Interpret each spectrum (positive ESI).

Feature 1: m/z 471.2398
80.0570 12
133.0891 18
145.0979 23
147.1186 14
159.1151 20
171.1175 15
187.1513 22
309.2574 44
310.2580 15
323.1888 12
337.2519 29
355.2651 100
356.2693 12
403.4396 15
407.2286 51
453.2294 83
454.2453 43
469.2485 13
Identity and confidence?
Composition C24H39O7S+; not identified further. Class: Steroids and steroid derivatives. Estimated probability 0.94. Retention 4.1 min.
Fragment ions: 171.1175 C13H15+; 187.1513 C11H23S+; 309.2574 C23H33+ loss of CH6O7S; 323.1888 C15H31O5S+ loss of C9H8O2; 355.2651 C21H39O2S+ loss of C3O5; 453.2294 C24H37O6S+ loss of H2O

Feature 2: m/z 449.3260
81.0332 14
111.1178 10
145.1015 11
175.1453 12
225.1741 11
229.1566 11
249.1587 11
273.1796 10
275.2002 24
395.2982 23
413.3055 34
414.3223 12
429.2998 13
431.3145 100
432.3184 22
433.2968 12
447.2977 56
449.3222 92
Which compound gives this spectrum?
Composition C27H45O5+; not identified further. Estimated probability 0.92. Retention 4.1 min.
Fragment ions: 81.0332 C5H5O+; 145.1015 C11H13+; 275.2002 C18H27O2+ loss of C9H18O3; 413.3055 C27H41O3+ loss of 2 H2O; 431.3145 C27H43O4+ loss of H2O; 449.3222 precursor

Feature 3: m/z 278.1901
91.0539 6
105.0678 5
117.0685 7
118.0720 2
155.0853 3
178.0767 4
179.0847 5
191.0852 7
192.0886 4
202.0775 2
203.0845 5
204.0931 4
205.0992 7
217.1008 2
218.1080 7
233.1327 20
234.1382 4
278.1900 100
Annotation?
Composition C20H24N+; not identified further. Class: Dibenzocycloheptenes. Estimated probability 1.00. Retention 4.2 min.
Fragment ions: 91.0539 C7H7+ loss of C13H17N; 155.0853 C12H11+ loss of C8H13N; 178.0767 C14H10+•; 179.0847 C14H11+ loss of C6H13N; 191.0852 C15H11+ loss of C5H13N; 204.0931 C16H12+•; 218.1080 C17H14+•; 233.1327 C18H17+ loss of C2H7N; 278.1900 precursor

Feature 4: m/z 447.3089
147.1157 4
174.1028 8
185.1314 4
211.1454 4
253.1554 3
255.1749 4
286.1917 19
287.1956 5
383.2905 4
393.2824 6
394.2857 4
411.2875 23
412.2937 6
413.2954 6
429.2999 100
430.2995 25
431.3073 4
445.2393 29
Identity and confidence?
Composition C27H43O5+; not identified further. Class: Steroids and steroid derivatives. Estimated probability 0.99. Retention 4.9 min.
Fragment ions: 147.1157 C11H15+; 286.1917 C19H26O2+•; 411.2875 C27H39O3+ loss of 2 H2O; 429.2999 C27H41O4+ loss of H2O

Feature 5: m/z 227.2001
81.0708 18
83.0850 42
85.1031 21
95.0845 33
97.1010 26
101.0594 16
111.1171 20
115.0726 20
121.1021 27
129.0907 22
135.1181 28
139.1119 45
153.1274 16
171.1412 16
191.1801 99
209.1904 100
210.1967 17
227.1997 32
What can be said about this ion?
Composition C14H27O2+; not identified further. Estimated probability 1.00. Retention 5.3 min.
Fragment ions: 83.0850 C6H11+ loss of C8H16O2; 95.0845 C7H11+ loss of C7H16O2; 97.1010 C7H13+ loss of C7H14O2; 101.0594 C5H9O2+ loss of C9H18; 111.1171 C8H15+ loss of C6H12O2; 129.0907 C7H13O2+ loss of C7H14; 139.1119 C9H15O+ loss of C5H12O; 153.1274 C10H17O+ loss of C4H10O; 191.1801 C14H23+ loss of 2 H2O; 209.1904 C14H25O+ loss of H2O; 227.1997 precursor

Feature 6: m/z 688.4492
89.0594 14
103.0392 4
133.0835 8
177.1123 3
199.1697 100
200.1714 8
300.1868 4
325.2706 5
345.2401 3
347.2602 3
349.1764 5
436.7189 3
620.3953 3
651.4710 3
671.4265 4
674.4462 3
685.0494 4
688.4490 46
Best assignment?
C32H66NO14+; most likely C32H62O14 as [M+NH4]+. No structure assigned. Class: Carboxylic acids and derivatives. Estimated probability 0.92. Retention 5.7 min.
Candidates for C32H62O14 [M+NH4]+, with the chance of each: CCCCCCCCCC(=O)OCCOCCOCCOCCOCCOCCOCCOCCOCCOCCOCC(=O)O 50%; CCCCCCCCCC(=O)OCCOC(=O)COCCOCCOCCOCCOCCOCCOCCOCCOCCO (in silico) 5%; other 45%
Fragment ions: 89.0594 C4H9O2+; 199.1697 C12H23O2+; 688.4490 precursor

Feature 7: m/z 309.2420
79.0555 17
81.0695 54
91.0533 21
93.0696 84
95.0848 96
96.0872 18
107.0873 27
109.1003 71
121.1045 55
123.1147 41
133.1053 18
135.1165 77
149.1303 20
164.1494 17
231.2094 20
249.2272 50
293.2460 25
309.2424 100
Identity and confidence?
Composition C19H33O3+; not identified further. Estimated probability 1.00. Retention 5.8 min.
Fragment ions: 81.0695 C6H9+; 91.0533 C7H7+; 93.0696 C7H9+; 95.0848 C7H11+; 109.1003 C8H13+; 135.1165 C10H15+ loss of C9H18O3; 231.2094 C17H27+ loss of C2H6O3; 309.2424 precursor

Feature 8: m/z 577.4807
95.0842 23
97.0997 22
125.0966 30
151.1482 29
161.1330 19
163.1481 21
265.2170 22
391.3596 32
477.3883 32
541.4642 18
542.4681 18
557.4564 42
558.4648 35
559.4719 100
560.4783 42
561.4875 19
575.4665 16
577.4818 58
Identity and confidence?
Tentative composition C36H65O5+. Estimated probability 0.83. Retention 8.6 min.
Fragment ions: 125.0966 C8H13O+; 151.1482 C11H19+; 161.1330 C12H17+; 163.1481 C12H19+; 265.2170 C17H29O2+; 542.4681 C36H62O3+•; 558.4648 C36H62O4+•; 559.4719 C36H63O4+ loss of H2O; 560.4783 C36H64O4+•; 577.4818 precursor

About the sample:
Sample origin: Homo sapiens
Acquired on: maXis
Study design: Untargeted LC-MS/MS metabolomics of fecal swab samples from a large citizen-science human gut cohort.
Material: feces
Extract: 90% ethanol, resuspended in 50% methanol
Clinical group: unhealthy (not otherwise specified)
Title: AmericanGut3K dataset
Accession: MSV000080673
